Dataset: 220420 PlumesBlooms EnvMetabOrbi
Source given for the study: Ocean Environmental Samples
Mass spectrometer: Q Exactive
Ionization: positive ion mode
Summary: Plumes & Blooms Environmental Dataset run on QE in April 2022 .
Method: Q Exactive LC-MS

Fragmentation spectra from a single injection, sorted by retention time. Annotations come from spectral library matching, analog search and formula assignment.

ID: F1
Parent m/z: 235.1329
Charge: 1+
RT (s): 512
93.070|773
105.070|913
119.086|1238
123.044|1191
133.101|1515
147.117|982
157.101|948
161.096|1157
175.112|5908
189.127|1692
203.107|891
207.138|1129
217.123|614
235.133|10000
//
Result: Composition C14H19O3+; not identified further. Confidence 1.00.
Peak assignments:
  93.070 C7H9+
  105.070 C8H9+
  119.086 C9H11+
  123.044 C7H7O2+
  147.117 C11H15+ loss of C3H4O3
  157.101 C12H13+ loss of C2H6O3
  161.096 C11H13O+ loss of C3H6O2
  175.112 C12H15O+ loss of C2H4O2
  189.127 C13H17O+ loss of CH2O2
  203.107 C13H15O2+ loss of CH4O
  207.138 C13H19O2+ loss of CO
  217.123 C14H17O2+ loss of H2O
  235.133 C14H19O3+ precursor

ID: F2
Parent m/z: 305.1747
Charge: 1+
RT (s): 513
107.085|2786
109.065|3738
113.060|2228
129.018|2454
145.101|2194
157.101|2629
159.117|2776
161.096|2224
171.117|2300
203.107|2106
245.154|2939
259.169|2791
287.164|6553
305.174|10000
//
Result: Composition C18H25O4+; not identified further. Confidence 1.00.
Peak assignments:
  107.085 C8H11+
  109.065 C7H9O+
  113.060 C6H9O2+
  129.018 C5H5O4+
  145.101 C11H13+
  157.101 C12H13+
  159.117 C12H15+
  161.096 C11H13O+
  171.117 C13H15+
  203.107 C13H15O2+
  245.154 C16H21O2+ loss of C2H4O2
  259.169 C17H23O2+ loss of CH2O2
  287.164 C18H23O3+ loss of H2O
  305.174 C18H25O4+ precursor

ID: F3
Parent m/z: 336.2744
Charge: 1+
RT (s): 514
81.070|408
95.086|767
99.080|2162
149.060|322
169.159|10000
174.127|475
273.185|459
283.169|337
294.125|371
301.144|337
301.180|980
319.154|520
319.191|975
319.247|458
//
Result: Ion C17H38NO5+, likely [M+NH4]+ of C17H34O5; structure open. Confidence 0.95.
Peak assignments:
  81.070 C6H9+
  95.086 C7H11+
  99.080 C6H11O+
  169.159 C11H21O+
  174.127 C12H16N+
  319.247 C17H35O5+ loss of NH3

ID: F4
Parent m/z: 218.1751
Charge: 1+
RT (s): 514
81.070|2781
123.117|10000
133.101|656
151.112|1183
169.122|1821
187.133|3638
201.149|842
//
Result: Composition C11H24NO3+; not identified further. Class: Fatty Acyls. Confidence 1.00.
Peak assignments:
  81.070 C6H9+
  123.117 C9H15+ loss of C2H9NO3
  151.112 C10H15O+ loss of CH9NO2
  169.122 C10H17O2+ loss of CH7NO
  187.133 C10H19O3+ loss of CH5N
  201.149 C11H21O3+ loss of NH3

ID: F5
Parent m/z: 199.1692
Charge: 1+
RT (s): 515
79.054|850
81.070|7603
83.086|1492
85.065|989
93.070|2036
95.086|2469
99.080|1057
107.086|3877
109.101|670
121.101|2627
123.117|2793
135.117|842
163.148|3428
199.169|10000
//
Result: Composition C12H23O2+; not identified further. Confidence 1.00.
Peak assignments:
  79.054 C6H7+
  81.070 C6H9+
  83.086 C6H11+
  85.065 C5H9O+
  93.070 C7H9+
  95.086 C7H11+
  99.080 C6H11O+
  107.086 C8H11+ loss of C4H12O2
  109.101 C8H13+ loss of C4H10O2
  121.101 C9H13+ loss of C3H10O2
  123.117 C9H15+ loss of C3H8O2
  135.117 C10H15+ loss of C2H8O2
  163.148 C12H19+ loss of 2 H2O
  199.169 C12H23O2+ precursor

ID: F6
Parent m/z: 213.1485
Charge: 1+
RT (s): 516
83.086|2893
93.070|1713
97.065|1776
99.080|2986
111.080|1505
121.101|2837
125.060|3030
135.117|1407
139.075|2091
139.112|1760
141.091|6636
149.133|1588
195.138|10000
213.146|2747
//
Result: Composition C12H21O3+; not identified further. Confidence 1.00.
Peak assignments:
  83.086 C6H11+
  93.070 C7H9+
  97.065 C6H9O+
  99.080 C6H11O+
  111.080 C7H11O+
  121.101 C9H13+ loss of C3H8O3
  125.060 C7H9O2+ loss of C5H12O
  135.117 C10H15+ loss of C2H6O3
  139.075 C8H11O2+ loss of C4H10O
  139.112 C9H15O+ loss of C3H6O2
  141.091 C8H13O2+ loss of C4H8O
  149.133 C11H17+ loss of CH2O2 + H2O
  195.138 C12H19O2+ loss of H2O
  213.146 C12H21O3+ precursor

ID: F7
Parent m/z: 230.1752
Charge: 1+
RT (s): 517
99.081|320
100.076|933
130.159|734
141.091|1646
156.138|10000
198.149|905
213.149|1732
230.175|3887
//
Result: Composition C12H24NO3+; not identified further. Confidence 1.00.
Peak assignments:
  141.091 C8H13O2+ loss of C4H11NO
  156.138 C9H18NO+ loss of C3H6O2
  198.149 C11H20NO2+ loss of CH4O
  213.149 C12H21O3+ loss of NH3
  230.175 C12H24NO3+ precursor

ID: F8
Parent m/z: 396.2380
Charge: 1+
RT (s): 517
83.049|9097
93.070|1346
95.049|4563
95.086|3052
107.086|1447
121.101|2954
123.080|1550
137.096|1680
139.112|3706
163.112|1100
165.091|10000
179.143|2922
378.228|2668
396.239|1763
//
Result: Composition C21H34NO6+; not identified further. Confidence 1.00.
Peak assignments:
  83.049 C5H7O+
  93.070 C7H9+
  95.049 C6H7O+
  95.086 C7H11+
  107.086 C8H11+
  121.101 C9H13+
  123.080 C8H11O+
  137.096 C9H13O+
  139.112 C9H15O+
  163.112 C11H15O+
  165.091 C10H13O2+
  179.143 C12H19O+
  378.228 C21H32NO5+ loss of H2O
  396.239 C21H34NO6+ precursor

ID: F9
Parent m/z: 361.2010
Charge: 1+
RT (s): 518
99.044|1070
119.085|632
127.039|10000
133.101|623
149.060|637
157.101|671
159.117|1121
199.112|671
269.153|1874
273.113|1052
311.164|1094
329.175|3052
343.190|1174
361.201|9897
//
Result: Ion C21H29O5+, likely [M+H]+ of C21H28O5; structure open. Confidence 0.76.
Peak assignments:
  99.044 C5H7O2+
  119.085 C9H11+
  127.039 C6H7O3+
  149.060 C9H9O2+
  157.101 C12H13+
  159.117 C12H15+
  199.112 C14H15O+
  269.153 C18H21O2+ loss of C3H8O3
  273.113 C16H17O4+ loss of C5H12O
  311.164 C20H23O3+ loss of CH6O2
  329.175 C20H25O4+ loss of CH4O
  343.190 C21H27O4+ loss of H2O
  361.201 C21H29O5+ precursor

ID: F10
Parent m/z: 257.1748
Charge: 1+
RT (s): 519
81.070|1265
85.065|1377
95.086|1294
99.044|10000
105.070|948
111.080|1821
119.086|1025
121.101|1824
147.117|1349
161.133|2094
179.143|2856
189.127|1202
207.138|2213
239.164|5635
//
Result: Composition C14H25O4+; not identified further. Confidence 1.00.
Peak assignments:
  81.070 C6H9+
  85.065 C5H9O+
  95.086 C7H11+
  99.044 C5H7O2+
  105.070 C8H9+
  111.080 C7H11O+
  119.086 C9H11+
  121.101 C9H13+
  147.117 C11H15+
  161.133 C12H17+ loss of C2H8O4
  179.143 C12H19O+ loss of C2H6O3
  189.127 C13H17O+ loss of CH8O3
  207.138 C13H19O2+ loss of CH6O2
  239.164 C14H23O3+ loss of H2O

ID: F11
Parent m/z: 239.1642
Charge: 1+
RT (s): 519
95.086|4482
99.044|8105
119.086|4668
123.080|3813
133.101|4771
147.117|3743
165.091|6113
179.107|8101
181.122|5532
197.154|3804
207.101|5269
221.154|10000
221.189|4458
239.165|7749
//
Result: Composition C14H23O3+; not identified further. Confidence 0.99.
Peak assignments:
  95.086 C7H11+
  99.044 C5H7O2+
  119.086 C9H11+
  123.080 C8H11O+
  147.117 C11H15+ loss of C3H8O3
  165.091 C10H13O2+ loss of C4H10O
  179.107 C11H15O2+ loss of C3H8O
  181.122 C11H17O2+ loss of C3H6O
  197.154 C12H21O2+ loss of C2H2O
  221.154 C14H21O2+ loss of H2O
  239.165 C14H23O3+ precursor

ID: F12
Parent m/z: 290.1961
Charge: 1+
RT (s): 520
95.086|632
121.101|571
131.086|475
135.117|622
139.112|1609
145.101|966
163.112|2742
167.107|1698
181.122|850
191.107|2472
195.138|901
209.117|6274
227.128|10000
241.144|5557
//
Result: Composition C14H28NO5+; not identified further. Confidence 1.00.
Peak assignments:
  95.086 C7H11+
  121.101 C9H13+
  131.086 C10H11+
  135.117 C10H15+
  139.112 C9H15O+
  145.101 C11H13+
  163.112 C11H15O+
  181.122 C11H17O2+
  191.107 C12H15O2+ loss of C2H13NO3
  195.138 C12H19O2+ loss of C2H9NO3
  209.117 C12H17O3+ loss of C2H11NO2
  227.128 C12H19O4+ loss of C2H9NO
  241.144 C13H21O4+ loss of CH7NO

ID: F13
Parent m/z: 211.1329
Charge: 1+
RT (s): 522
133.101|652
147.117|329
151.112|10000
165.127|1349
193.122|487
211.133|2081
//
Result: Ion C12H19O3+, likely [M+H]+ of C12H18O3; structure open. Confidence 0.92.
Peak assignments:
  151.112 C10H15O+ loss of C2H4O2
  165.127 C11H17O+ loss of CH2O2
  193.122 C12H17O2+ loss of H2O
  211.133 C12H19O3+ precursor
Ranked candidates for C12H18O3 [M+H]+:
  Jasmonic acid, CCC=CCC1C(=O)CCC1CC(=O)O, p=0.21
  CCCc1oc(CCC(=O)O)c(C)c1C (in silico), p=0.09
  none of these, p=0.70

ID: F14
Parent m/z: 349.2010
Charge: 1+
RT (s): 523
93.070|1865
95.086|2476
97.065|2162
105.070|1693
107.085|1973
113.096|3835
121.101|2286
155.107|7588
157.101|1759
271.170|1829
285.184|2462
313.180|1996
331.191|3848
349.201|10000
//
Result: Composition C20H29O5+; not identified further. Confidence 1.00.
Peak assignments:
  93.070 C7H9+
  95.086 C7H11+
  97.065 C6H9O+
  105.070 C8H9+
  107.085 C8H11+
  113.096 C7H13O+
  121.101 C9H13+
  155.107 C9H15O2+
  157.101 C12H13+
  271.170 C18H23O2+ loss of C2H6O3
  285.184 C19H25O2+ loss of CH2O2 + H2O
  313.180 C20H25O3+ loss of 2 H2O
  331.191 C20H27O4+ loss of H2O
  349.201 C20H29O5+ precursor

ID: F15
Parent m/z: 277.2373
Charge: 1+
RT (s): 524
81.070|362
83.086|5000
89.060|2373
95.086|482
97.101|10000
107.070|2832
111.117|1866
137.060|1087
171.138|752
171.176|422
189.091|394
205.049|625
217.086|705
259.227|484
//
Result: Ion C15H33O4+, likely [M+H]+ of C15H32O4; structure open. Confidence 0.96.
Peak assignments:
  83.086 C6H11+
  95.086 C7H11+
  97.101 C7H13+
  107.070 C4H11O3+
  111.117 C8H15+
  259.227 C15H31O3+ loss of H2O
Ranked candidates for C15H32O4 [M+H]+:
  OCCCCCCCCCCCOCCOCCO (in silico), p=0.07
  1-[2-(2-hydroxyethoxy)ethoxy]undecan-2-ol, CCCCCCCCCC(O)COCCOCCO, p=0.06
  none of these, p=0.87

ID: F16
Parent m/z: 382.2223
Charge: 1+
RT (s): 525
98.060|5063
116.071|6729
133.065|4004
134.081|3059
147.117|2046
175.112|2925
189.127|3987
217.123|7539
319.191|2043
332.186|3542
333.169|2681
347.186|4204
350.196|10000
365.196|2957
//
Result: Composition C20H32NO6+; not identified further. Confidence 0.99.
Peak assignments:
  133.065 C9H9O+
  147.117 C11H15+
  175.112 C12H15O+
  189.127 C13H17O+
  217.123 C14H17O2+
  319.191 C19H27O4+ loss of CH5NO2
  332.186 C19H26NO4+ loss of CH6O2
  333.169 C19H25O5+ loss of CH7NO
  347.186 C20H27O5+ loss of H2O + NH3
  350.196 C19H28NO5+ loss of CH4O
  365.196 C20H29O6+ loss of NH3

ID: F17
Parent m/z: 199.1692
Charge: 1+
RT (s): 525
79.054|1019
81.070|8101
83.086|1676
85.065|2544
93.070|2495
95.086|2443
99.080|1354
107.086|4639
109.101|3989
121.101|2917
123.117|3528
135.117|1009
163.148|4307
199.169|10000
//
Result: Composition C12H23O2+; not identified further. Confidence 1.00.
Peak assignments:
  79.054 C6H7+
  81.070 C6H9+
  83.086 C6H11+
  85.065 C5H9O+
  93.070 C7H9+
  95.086 C7H11+
  99.080 C6H11O+
  107.086 C8H11+ loss of C4H12O2
  109.101 C8H13+ loss of C4H10O2
  121.101 C9H13+ loss of C3H10O2
  123.117 C9H15+ loss of C3H8O2
  135.117 C10H15+ loss of C2H8O2
  163.148 C12H19+ loss of 2 H2O
  199.169 C12H23O2+ precursor

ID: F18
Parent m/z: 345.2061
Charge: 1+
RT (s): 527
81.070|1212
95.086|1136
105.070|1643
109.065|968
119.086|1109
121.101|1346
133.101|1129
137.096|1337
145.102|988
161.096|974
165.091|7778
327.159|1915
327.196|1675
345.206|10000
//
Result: Composition C21H29O4+; not identified further. Confidence 1.00.
Peak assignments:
  81.070 C6H9+
  95.086 C7H11+
  105.070 C8H9+
  109.065 C7H9O+
  119.086 C9H11+
  121.101 C9H13+
  137.096 C9H13O+
  145.102 C11H13+
  161.096 C11H13O+
  165.091 C10H13O2+
  327.196 C21H27O3+ loss of H2O
  345.206 C21H29O4+ precursor

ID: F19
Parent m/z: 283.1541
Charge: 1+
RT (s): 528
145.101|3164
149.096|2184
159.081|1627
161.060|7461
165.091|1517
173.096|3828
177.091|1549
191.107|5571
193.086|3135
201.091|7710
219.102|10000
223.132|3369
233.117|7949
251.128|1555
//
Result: Ion C15H23O5+, likely [M+H]+ of C15H22O5; structure open. Confidence 0.83.
Peak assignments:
  145.101 C11H13+
  149.096 C10H13O+
  165.091 C10H13O2+
  173.096 C12H13O+
  177.091 C11H13O2+
  191.107 C12H15O2+ loss of C3H8O3
  193.086 C11H13O3+ loss of C4H10O2
  201.091 C13H13O2+ loss of C2H10O3
  219.102 C13H15O3+ loss of C2H8O2
  223.132 C13H19O3+ loss of C2H4O2
  233.117 C14H17O3+ loss of CH6O2
  251.128 C14H19O4+ loss of CH4O

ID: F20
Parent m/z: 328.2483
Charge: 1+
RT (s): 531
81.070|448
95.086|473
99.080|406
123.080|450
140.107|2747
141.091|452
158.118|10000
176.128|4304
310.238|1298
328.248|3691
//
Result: [M+H]+ of C18H33NO4; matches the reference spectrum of CC(C)CC1NC(=O)CCCCCCCC(C)OC(=O)CC1O.
Peak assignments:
  123.080 C8H11O+
  140.107 C8H14NO+
  158.118 C8H16NO2+
  176.128 C8H18NO3+
  310.238 C18H32NO3+ loss of H2O
  328.248 C18H34NO4+ precursor

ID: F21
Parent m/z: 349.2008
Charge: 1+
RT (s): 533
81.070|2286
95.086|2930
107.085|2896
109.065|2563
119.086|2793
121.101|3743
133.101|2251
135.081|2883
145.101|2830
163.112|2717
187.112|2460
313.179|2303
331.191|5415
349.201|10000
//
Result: Ion C20H29O5+, likely [M+H]+ of C20H28O5; structure open. Confidence 0.87.
Peak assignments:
  81.070 C6H9+
  95.086 C7H11+
  107.085 C8H11+
  109.065 C7H9O+
  119.086 C9H11+
  121.101 C9H13+
  135.081 C9H11O+
  145.101 C11H13+
  163.112 C11H15O+
  187.112 C13H15O+
  313.179 C20H25O3+ loss of 2 H2O
  331.191 C20H27O4+ loss of H2O
  349.201 C20H29O5+ precursor

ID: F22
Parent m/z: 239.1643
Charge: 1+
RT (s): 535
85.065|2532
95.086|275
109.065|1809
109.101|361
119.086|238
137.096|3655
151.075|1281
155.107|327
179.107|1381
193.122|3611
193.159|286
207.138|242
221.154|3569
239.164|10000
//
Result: Composition C14H23O3+; not identified further. Confidence 1.00.
Peak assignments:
  85.065 C5H9O+
  95.086 C7H11+
  109.065 C7H9O+
  109.101 C8H13+
  119.086 C9H11+
  137.096 C9H13O+
  151.075 C9H11O2+ loss of C5H12O
  155.107 C9H15O2+ loss of C5H8O
  179.107 C11H15O2+ loss of C3H8O
  193.122 C12H17O2+ loss of C2H6O
  193.159 C13H21O+ loss of CH2O2
  207.138 C13H19O2+ loss of CH4O
  221.154 C14H21O2+ loss of H2O
  239.164 C14H23O3+ precursor

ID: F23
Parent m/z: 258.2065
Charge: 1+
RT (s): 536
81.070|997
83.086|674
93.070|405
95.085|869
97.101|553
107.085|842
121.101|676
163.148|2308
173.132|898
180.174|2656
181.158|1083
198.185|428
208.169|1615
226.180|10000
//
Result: Composition C14H28NO3+; not identified further. Confidence 1.00.
Peak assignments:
  81.070 C6H9+
  83.086 C6H11+
  93.070 C7H9+
  95.085 C7H11+
  97.101 C7H13+
  107.085 C8H11+
  121.101 C9H13+
  163.148 C12H19+ loss of C2H9NO3
  173.132 C13H17+ loss of CH11NO3
  180.174 C12H22N+ loss of C2H6O3
  181.158 C12H21O+ loss of C2H7NO2
  198.185 C12H24NO+ loss of C2H4O2
  208.169 C13H22NO+ loss of CH6O2
  226.180 C13H24NO2+ loss of CH4O

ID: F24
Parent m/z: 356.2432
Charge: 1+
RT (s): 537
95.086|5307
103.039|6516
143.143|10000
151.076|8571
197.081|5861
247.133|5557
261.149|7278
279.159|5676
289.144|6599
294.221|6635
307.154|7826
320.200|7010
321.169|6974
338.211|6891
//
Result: Composition C19H34NO5+; not identified further. Confidence 0.94.
Peak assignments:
  95.086 C7H11+
  103.039 C4H7O3+
  143.143 C9H19O+
  151.076 C9H11O2+
  197.081 C10H13O4+
  261.149 C16H21O3+ loss of C3H13NO2
  279.159 C16H23O4+ loss of C3H11NO

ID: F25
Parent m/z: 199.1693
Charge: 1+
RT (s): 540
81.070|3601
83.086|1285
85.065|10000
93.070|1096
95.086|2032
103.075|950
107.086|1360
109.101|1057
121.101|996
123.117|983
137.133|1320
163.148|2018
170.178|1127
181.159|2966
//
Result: Composition C12H23O2+; not identified further. Confidence 1.00.
Peak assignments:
  81.070 C6H9+
  83.086 C6H11+
  85.065 C5H9O+
  93.070 C7H9+
  95.086 C7H11+
  103.075 C5H11O2+ loss of C7H12
  107.086 C8H11+ loss of C4H12O2
  109.101 C8H13+ loss of C4H10O2
  121.101 C9H13+ loss of C3H10O2
  123.117 C9H15+ loss of C3H8O2
  137.133 C10H17+ loss of C2H6O2
  163.148 C12H19+ loss of 2 H2O
  181.159 C12H21O+ loss of H2O

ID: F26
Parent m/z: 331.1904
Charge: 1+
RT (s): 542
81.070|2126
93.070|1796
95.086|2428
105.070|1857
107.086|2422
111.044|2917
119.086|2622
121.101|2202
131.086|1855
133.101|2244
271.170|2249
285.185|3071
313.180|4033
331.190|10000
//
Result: Composition C20H27O4+; not identified further. Confidence 0.99.
Peak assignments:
  81.070 C6H9+
  93.070 C7H9+
  95.086 C7H11+
  105.070 C8H9+
  107.086 C8H11+
  111.044 C6H7O2+
  119.086 C9H11+
  121.101 C9H13+
  131.086 C10H11+
  271.170 C18H23O2+ loss of C2H4O2
  285.185 C19H25O2+ loss of CH2O2
  313.180 C20H25O3+ loss of H2O
  331.190 C20H27O4+ precursor

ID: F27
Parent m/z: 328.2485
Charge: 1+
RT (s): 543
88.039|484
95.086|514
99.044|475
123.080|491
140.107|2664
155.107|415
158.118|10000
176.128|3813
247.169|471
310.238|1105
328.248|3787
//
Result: [M+H]+ of C18H33NO4; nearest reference CC(C)CC1NC(=O)CCCCCCCC(C)OC(=O)CC1O, or a close isomer.
Peak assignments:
  123.080 C8H11O+
  140.107 C8H14NO+
  158.118 C8H16NO2+
  176.128 C8H18NO3+
  310.238 C18H32NO3+ loss of H2O
  328.248 C18H34NO4+ precursor

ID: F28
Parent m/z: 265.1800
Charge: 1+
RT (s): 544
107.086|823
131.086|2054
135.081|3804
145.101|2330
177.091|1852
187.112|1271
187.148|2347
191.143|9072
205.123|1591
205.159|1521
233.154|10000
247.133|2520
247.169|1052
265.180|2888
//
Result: Composition C16H25O3+; not identified further. Confidence 1.00.
Peak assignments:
  107.086 C8H11+
  131.086 C10H11+
  135.081 C9H11O+
  145.101 C11H13+
  177.091 C11H13O2+ loss of C5H12O
  187.112 C13H15O+ loss of C3H10O2
  187.148 C14H19+ loss of C2H6O3
  191.143 C13H19O+ loss of C3H6O2
  205.123 C13H17O2+ loss of C3H8O
  205.159 C14H21O+ loss of C2H4O2
  233.154 C15H21O2+ loss of CH4O
  247.169 C16H23O2+ loss of H2O
  265.180 C16H25O3+ precursor

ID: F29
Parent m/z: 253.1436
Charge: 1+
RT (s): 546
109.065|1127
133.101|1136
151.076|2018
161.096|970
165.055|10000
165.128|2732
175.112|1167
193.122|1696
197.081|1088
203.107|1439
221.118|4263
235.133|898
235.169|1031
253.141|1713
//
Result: Composition C14H21O4+; not identified further. Confidence 1.00.
Peak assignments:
  109.065 C7H9O+
  151.076 C9H11O2+
  161.096 C11H13O+ loss of C3H8O3
  165.055 C9H9O3+ loss of C5H12O
  165.128 C11H17O+ loss of C3H4O3
  175.112 C12H15O+ loss of C2H6O3
  193.122 C12H17O2+ loss of C2H4O2
  197.081 C10H13O4+ loss of C4H8
  203.107 C13H15O2+ loss of CH6O2
  221.118 C13H17O3+ loss of CH4O
  235.133 C14H19O3+ loss of H2O
  253.141 C14H21O4+ precursor

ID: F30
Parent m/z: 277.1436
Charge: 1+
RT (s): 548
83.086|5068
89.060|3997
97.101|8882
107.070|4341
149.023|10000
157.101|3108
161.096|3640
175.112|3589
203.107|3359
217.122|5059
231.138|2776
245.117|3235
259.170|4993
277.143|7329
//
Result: Composition C16H21O4+; not identified further. Confidence 0.97.
Peak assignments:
  83.086 C6H11+
  97.101 C7H13+
  107.070 C4H11O3+
  149.023 C8H5O3+
  157.101 C12H13+
  161.096 C11H13O+
  175.112 C12H15O+
  203.107 C13H15O2+ loss of C3H6O2
  217.122 C14H17O2+ loss of C2H4O2
  231.138 C15H19O2+ loss of CH2O2
  245.117 C15H17O3+ loss of CH4O
  277.143 C16H21O4+ precursor

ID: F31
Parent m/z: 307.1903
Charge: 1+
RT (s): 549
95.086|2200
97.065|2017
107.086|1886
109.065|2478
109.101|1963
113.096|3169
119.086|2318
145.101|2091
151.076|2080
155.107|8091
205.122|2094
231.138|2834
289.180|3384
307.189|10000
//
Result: Composition C18H27O4+; not identified further. Confidence 1.00.
Peak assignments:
  95.086 C7H11+
  97.065 C6H9O+
  107.086 C8H11+
  109.065 C7H9O+
  109.101 C8H13+
  113.096 C7H13O+
  119.086 C9H11+
  145.101 C11H13+
  151.076 C9H11O2+
  155.107 C9H15O2+
  205.122 C13H17O2+
  231.138 C15H19O2+ loss of C3H8O2
  289.180 C18H25O3+ loss of H2O
  307.189 C18H27O4+ precursor

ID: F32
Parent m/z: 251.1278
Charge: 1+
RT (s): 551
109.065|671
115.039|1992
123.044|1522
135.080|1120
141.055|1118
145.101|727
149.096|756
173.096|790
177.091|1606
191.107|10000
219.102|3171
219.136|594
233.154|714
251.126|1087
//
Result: Composition C14H19O4+; not identified further. Confidence 1.00.
Peak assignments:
  109.065 C7H9O+
  115.039 C5H7O3+
  123.044 C7H7O2+
  135.080 C9H11O+
  141.055 C7H9O3+
  145.101 C11H13+
  149.096 C10H13O+
  173.096 C12H13O+ loss of C2H6O3
  177.091 C11H13O2+ loss of C3H6O2
  191.107 C12H15O2+ loss of C2H4O2
  219.102 C13H15O3+ loss of CH4O
  251.126 C14H19O4+ precursor

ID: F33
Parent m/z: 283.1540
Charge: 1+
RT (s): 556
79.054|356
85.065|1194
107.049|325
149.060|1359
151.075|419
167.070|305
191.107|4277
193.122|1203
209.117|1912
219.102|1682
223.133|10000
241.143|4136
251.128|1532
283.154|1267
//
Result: Composition C15H23O5+; not identified further. Confidence 1.00.
Peak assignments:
  85.065 C5H9O+
  149.060 C9H9O2+
  151.075 C9H11O2+
  191.107 C12H15O2+ loss of C3H8O3
  193.122 C12H17O2+ loss of C3H6O3
  209.117 C12H17O3+ loss of C3H6O2
  219.102 C13H15O3+ loss of C2H8O2
  223.133 C13H19O3+ loss of C2H4O2
  241.143 C13H21O4+ loss of C2H2O
  251.128 C14H19O4+ loss of CH4O
  283.154 C15H23O5+ precursor
